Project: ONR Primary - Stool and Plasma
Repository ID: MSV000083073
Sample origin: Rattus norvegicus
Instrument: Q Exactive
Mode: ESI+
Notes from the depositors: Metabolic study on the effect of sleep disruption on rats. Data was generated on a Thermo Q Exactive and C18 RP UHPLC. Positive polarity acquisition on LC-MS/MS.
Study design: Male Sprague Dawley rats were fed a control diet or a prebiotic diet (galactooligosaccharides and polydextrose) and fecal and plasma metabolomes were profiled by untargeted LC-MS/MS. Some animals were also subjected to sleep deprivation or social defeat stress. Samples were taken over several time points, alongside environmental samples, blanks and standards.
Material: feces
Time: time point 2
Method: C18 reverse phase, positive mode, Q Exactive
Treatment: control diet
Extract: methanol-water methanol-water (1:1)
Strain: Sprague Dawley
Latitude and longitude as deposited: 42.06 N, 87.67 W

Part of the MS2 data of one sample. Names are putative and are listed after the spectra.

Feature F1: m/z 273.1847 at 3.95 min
strong (>30%): 145.101 [C11H13+] 227.179 [C17H23+ (loss of CH2O2)] 273.185 [C18H25O2+ precursor]
medium (5-30%): 81.070 [C6H9+] 95.086 [C7H11+] 105.070 [C8H9+] 107.086 [C8H11+] 119.086 [C9H11+] 131.086 [C10H11+] 133.101 [C10H13+] 157.101 [C12H13+] 159.117 [C12H15+] 171.117 [C13H15+] 255.174 [C18H23O+ (loss of H2O)]
Feature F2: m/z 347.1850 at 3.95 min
strong (>30%): 201.091 [C13H13O2+] 329.174 [C20H25O4+ (loss of H2O)]
medium (5-30%): 159.080 [C11H11O+] 161.060 [C10H9O2+] 202.094 213.091 [C14H13O2+] 219.101 [C13H15O3+] 227.107 [C15H15O2+] 265.159 [C19H21O+ (loss of CH6O4)] 283.169 [C19H23O2+ (loss of CH2O2 + H2O)] 330.177 347.184 [C20H27O5+ precursor]
weak (<5%): 107.086 [C8H11+] 187.111 [C13H15O+]
Feature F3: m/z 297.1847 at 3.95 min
strong (>30%): 131.086 [C10H11+] 145.101 [C11H13+] 251.179 [C19H23+ (loss of CH2O2)] 297.185 [C20H25O2+ precursor]
medium (5-30%): 107.086 [C8H11+] 119.086 [C9H11+] 133.101 [C10H13+] 157.101 [C12H13+] 195.117 [C15H15+] 209.132 [C16H17+ (loss of C4H8O2)] 211.148 [C16H19+ (loss of C4H6O2)] 223.148 [C17H19+ (loss of C3H6O2)] 269.154 [C18H21O2+ (loss of C2H4)] 282.161 [C19H22O2+•]
Feature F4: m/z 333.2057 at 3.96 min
strong (>30%): 269.190 [C19H25O+ (loss of CH2O2 + H2O)] 287.201 [C19H27O2+ (loss of CH2O2)] 315.196 [C20H27O3+ (loss of H2O)] 333.206 [C20H29O4+ precursor]
medium (5-30%): 107.086 [C8H11+] 131.086 [C10H11+] 145.101 [C11H13+] 147.117 [C11H15+] 157.101 [C12H13+] 175.112 [C12H15O+] 251.179 [C19H23+ (loss of CH6O4)] 277.144 [C16H21O4+ (loss of C4H8)] 297.185 [C20H25O2+ (loss of 2 H2O)] 303.196 [C19H27O3+ (loss of CH2O)]
Feature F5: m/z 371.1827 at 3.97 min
strong (>30%): 353.172 [C20H26NaO4+ (loss of H2O)] 371.183 [C20H28NaO5+ precursor]
medium (5-30%): 353.242 354.175
weak (<5%): 95.086 [C7H11+] 107.086 145.101 [C11H13+] 157.101 [C12H13+] 159.116 183.117 185.133 225.164 330.206 335.237
Feature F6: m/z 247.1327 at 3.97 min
strong (>30%): 99.044 [C5H7O2+] 159.117 [C12H15+ (loss of C3H4O3)] 185.096 [C13H13O+ (loss of C2H6O2)] 187.112 [C13H15O+ (loss of C2H4O2)] 201.127 [C14H17O+ (loss of CH2O2)] 229.122 [C15H17O2+ (loss of H2O)] 247.132 [C15H19O3+ precursor]
medium (5-30%): 101.060 [C5H9O2+] 119.086 [C9H11+] 133.065 [C9H9O+] 145.065 [C10H9O+] 149.060 [C9H9O2+ (loss of C6H10O)] 169.101 [C13H13+ (loss of C2H6O3)] 211.112 [C15H15O+ (loss of 2 H2O)]
Feature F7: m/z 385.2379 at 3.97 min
strong (>30%): 273.148 [C17H21O3+] 367.228 [C24H31O3+ (loss of H2O)] 385.237 [C24H33O4+ precursor]
medium (5-30%): 81.070 [C6H9+] 93.070 [C7H9+] 95.086 [C7H11+] 109.102 [C8H13+] 145.101 [C11H13+] 154.123 172.133 227.143 [C16H19O+] 255.138 [C17H19O2+] 339.233 [C23H31O2+ (loss of CH2O2)] 349.216 [C24H29O2+ (loss of 2 H2O)]
Feature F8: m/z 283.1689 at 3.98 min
strong (>30%): 237.164 [C18H21+ (loss of CH2O2)] 283.169 [C19H23O2+ precursor]
medium (5-30%): 95.086 [C7H11+] 131.086 [C10H11+] 143.086 [C11H11+] 155.086 [C12H11+] 181.101 [C14H13+] 189.091 [C12H13O2+ (loss of C7H10)] 195.117 [C15H15+ (loss of C4H8O2)] 203.106 [C13H15O2+ (loss of C6H8)] 210.140 [C16H18+•] 213.091 [C14H13O2+ (loss of C5H10)] 227.107 [C15H15O2+ (loss of C4H8)] 241.122 [C16H17O2+ (loss of C3H6)]
Feature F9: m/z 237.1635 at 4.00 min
strong (>30%): 131.086 [C10H11+] 181.101 [C14H13+ (loss of C4H8)] 237.164 [C18H21+ precursor]
medium (5-30%): 56.966 81.071 [C6H9+] 91.055 [C7H7+] 107.086 [C8H11+] 119.086 [C9H11+] 133.101 [C10H13+] 145.101 [C11H13+ (loss of C7H8)] 167.085 [C13H11+ (loss of C5H10)] 195.117 [C15H15+ (loss of C3H6)] 209.133 [C16H17+ (loss of C2H4)] 213.115
Feature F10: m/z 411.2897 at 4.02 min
strong (>30%): 81.070 [C6H9+] 157.101 [C12H13+] 159.117 [C12H15+] 411.289 [C27H39O3+ precursor]
medium (5-30%): 95.086 [C7H11+] 107.086 [C8H11+] 109.102 [C8H13+] 121.101 [C9H13+] 131.085 [C10H11+] 143.085 [C11H11+] 171.117 [C13H15+] 197.132 [C15H17+] 209.132 [C16H17+] 371.184
Feature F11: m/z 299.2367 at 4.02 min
strong (>30%): 281.226 [C21H29+ (loss of H2O)] 299.237 [C21H31O+ precursor]
medium (5-30%): 95.086 [C7H11+] 107.086 [C8H11+] 109.102 [C8H13+] 121.101 [C9H13+] 145.101 [C11H13+] 147.117 [C11H15+] 159.117 [C12H15+] 185.133 [C14H17+] 201.164 [C15H21+ (loss of C6H10O)] 211.148 [C16H19+ (loss of C5H12O)] 253.195 [C19H25+ (loss of C2H6O)] 271.242 [C20H31+ (loss of CO)]
Feature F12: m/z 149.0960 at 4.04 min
strong (>30%): 149.096 [C10H13O+ precursor]
medium (5-30%): 79.055 [C6H7+ (loss of C4H6O)] 91.055 [C7H7+ (loss of C3H6O)] 93.070 [C7H9+ (loss of C3H4O)] 105.070 [C8H9+ (loss of C2H4O)] 121.101 [C9H13+ (loss of CO)]
weak (<5%): 81.071 [C6H9+ (loss of C4H4O)] 106.073 107.086 [C8H11+ (loss of C2H2O)] 121.028 122.019 123.081 [C8H11O+ (loss of C2H2)] 131.049 131.086 [C10H11+ (loss of H2O)]
Feature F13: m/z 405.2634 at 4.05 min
strong (>30%): 333.220 351.232 [C24H31O2+ (loss of 3 H2O)] 369.242 [C24H33O3+ (loss of 2 H2O)] 387.253 [C24H35O4+ (loss of H2O)] 405.266 [C24H37O5+ precursor]
medium (5-30%): 81.071 [C6H9+] 105.070 [C8H9+] 107.086 [C8H11+] 119.086 [C9H11+] 121.102 [C9H13+] 145.101 [C11H13+] 159.117 [C12H15+] 209.134 [C16H17+] 227.143 [C16H19O+]
Feature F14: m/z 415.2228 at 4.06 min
strong (>30%): 168.102 [C9H14NO2+] 290.139 [C16H20NO4+]
medium (5-30%): 95.086 [C7H11+] 108.081 [C7H10N+] 123.044 [C7H7O2+] 126.091 [C7H12NO+] 150.091 [C9H12NO+] 166.086 [C9H12NO2+] 230.117 [C14H16NO2+] 260.127 275.175 [C16H23N2O2+] 293.186 [C16H25N2O3+] 397.315 415.219 [C23H31N2O5+ precursor]
Feature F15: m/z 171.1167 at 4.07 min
strong (>30%): 143.086 [C11H11+ (loss of C2H4)] 171.117 [C13H15+ precursor]
medium (5-30%): 55.055 [C4H7+] 72.045 89.072 100.112 128.062 [C10H8+•] 129.070 [C10H9+ (loss of C3H6)] 148.977 156.093 [C12H12+•]
weak (<5%): 107.086 [C8H11+ (loss of C5H4)] 125.961 130.967 155.084
Feature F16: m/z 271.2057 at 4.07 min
strong (>30%): 253.195 [C19H25+ (loss of H2O)] 271.206 [C19H27O+ precursor]
medium (5-30%): 95.086 [C7H11+] 109.101 [C8H13+] 131.086 [C10H11+] 145.101 [C11H13+] 147.117 [C11H15+] 159.117 [C12H15+] 171.117 [C13H15+] 173.132 [C13H17+ (loss of C6H10O)] 185.132 [C14H17+ (loss of C5H10O)] 197.132 [C15H17+ (loss of C4H10O)] 211.075 225.164 [C17H21+ (loss of C2H6O)]
Feature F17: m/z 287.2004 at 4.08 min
strong (>30%): 107.049 [C7H7O+] 241.195 [C18H25+ (loss of CH2O2)] 287.200 [C19H27O2+ precursor]
medium (5-30%): 95.086 [C7H11+] 109.102 [C8H13+] 133.102 [C10H13+] 145.101 [C11H13+] 147.117 [C11H15+] 159.117 [C12H15+] 181.050 185.132 [C14H17+] 199.148 [C15H19+ (loss of C4H8O2)] 213.164 [C16H21+ (loss of C3H6O2)] 269.190 [C19H25O+ (loss of H2O)]
Feature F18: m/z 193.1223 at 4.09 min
strong (>30%): 147.117 [C11H15+ (loss of CH2O2)]
medium (5-30%): 58.066 83.086 [C6H11+] 91.055 [C7H7+] 105.070 [C8H9+ (loss of C4H8O2)] 119.086 [C9H11+ (loss of C3H6O2)] 133.101 [C10H13+ (loss of C2H4O2)] 135.044 [C8H7O2+ (loss of C4H10)] 148.120 165.127 [C11H17O+ (loss of CO)] 170.083 182.083 191.088 193.122 [C12H17O2+ precursor]
Feature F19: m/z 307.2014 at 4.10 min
strong (>30%): 122.097 [C8H12N+] 182.118 [C10H16NO2+]
medium (5-30%): 83.086 [C6H11+] 126.091 [C7H12NO+] 164.107 [C10H14NO+] 247.180 [C15H23N2O+ (loss of C2H4O2)] 307.202 [C17H27N2O3+ precursor]
weak (<5%): 55.055 183.121
Feature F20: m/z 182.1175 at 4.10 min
strong (>30%): 122.097 [C8H12N+ (loss of C2H4O2)] 182.118 [C10H16NO2+ precursor]
medium (5-30%): 164.107 [C10H14NO+ (loss of H2O)]
weak (<5%): 55.019 121.102 123.100 136.076 164.071

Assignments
F1 (273.1847): Composition C18H25O2+; not identified further.
Ranked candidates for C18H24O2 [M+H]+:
- C=C1CCC2C(=CCCC)C(=O)OC2C2C(=C)CCC12 8%
- C=C1CCCC2(C)CC3OC(=O)C4(CC45CC5)C3CC12 7%
- C=C1CC23CC1CCC2C12CCCC(C)(C(=O)O1)C2C3 (in silico) 4%
- not listed 81%
F2 (347.1850): Composition C20H27O5+; not identified further. Class: Prenol lipids.
F3 (297.1847): Composition C20H25O2+; not identified further.
F4 (333.2057): Composition C20H29O4+; not identified further.
F5 (371.1827): Ion C20H28NaO5+, likely [M+Na]+ of C20H28O5; structure open.
F6 (247.1327): Composition C15H19O3+; not identified further.
F7 (385.2379): Composition C24H33O4+; not identified further. Class: Steroids and steroid derivatives.
F8 (283.1689): Composition C19H23O2+; not identified further. Possibly formed in the source.
F9 (237.1635): Composition C18H21+; not identified further. Possibly formed in the source.
F10 (411.2897): Ion C27H39O3+, likely [M+H-2H2O]+ of C27H42O5; structure open. Class: Steroids and steroid derivatives.
F11 (299.2367): Composition C21H31O+; not identified further. Class: Steroids and steroid derivatives.
Ranked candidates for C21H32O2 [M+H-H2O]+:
- 5beta-pregnan-3,20-dione, CC(=O)C1CCC2C3CCC4CC(=O)CCC4(C)C3CCC12C 24%
- C=C1CCC2C3CCC4CC(C)(O)CCC4(C=O)C3CCC12C 4%
- not listed 72%
F12 (149.0960): Composition C10H13O+; not identified further.
F13 (405.2634): Ion C24H37O5+, likely [M+H]+ of C24H36O5; structure open. Class: Steroids and steroid derivatives.
Ranked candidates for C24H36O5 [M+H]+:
- 12alpha-hydroxy-3,7-diketocholanic acid, CC(CCC(=O)O)C1CCC2C3C(=O)CC4CC(=O)CCC4(C)C3CC(O)C12C 15%
- 3alpha,12alpha-Dihydroxy-6-oxo-5beta-chol-7-en-24-oic Acid, CC(CCC(=O)O)C1CCC2C3=CC(=O)C4CC(O)CCC4(C)C3CC(O)C21C 9%
- 6,7-diketolithocholic acid, CC(CCC(=O)O)C1CCC2C3C(=O)C(=O)C4CC(O)CCC4(C)C3CCC12C 4%
- 3alpha-Hydroxy-1,7-dioxo-5beta-cholan-24-oic Acid, CC(CCC(=O)O)C1CCC2C3C(=O)CC4CC(O)CC(=O)C4(C)C3CCC12C 4%
- 2beta,3beta-Dihydroxy-6-oxo-5alpha-chol-7-en-24-oic acid, CC(CCC(=O)O)C1CCC2C3=CC(=O)C4CC(O)C(O)CC4(C)C3CCC21C 3%
- not listed 65%
F14 (415.2228): Tentative composition C23H31N2O5+.
F15 (171.1167): Composition C13H15+; not identified further.
F16 (271.2057): Composition C19H27O+; not identified further.
F17 (287.2004): Composition C19H27O2+; not identified further.
F18 (193.1223): Composition C12H17O2+; not identified further.
F19 (307.2014): Tentative composition C17H27N2O3+.
F20 (182.1175): Composition C10H16NO2+; not identified further.
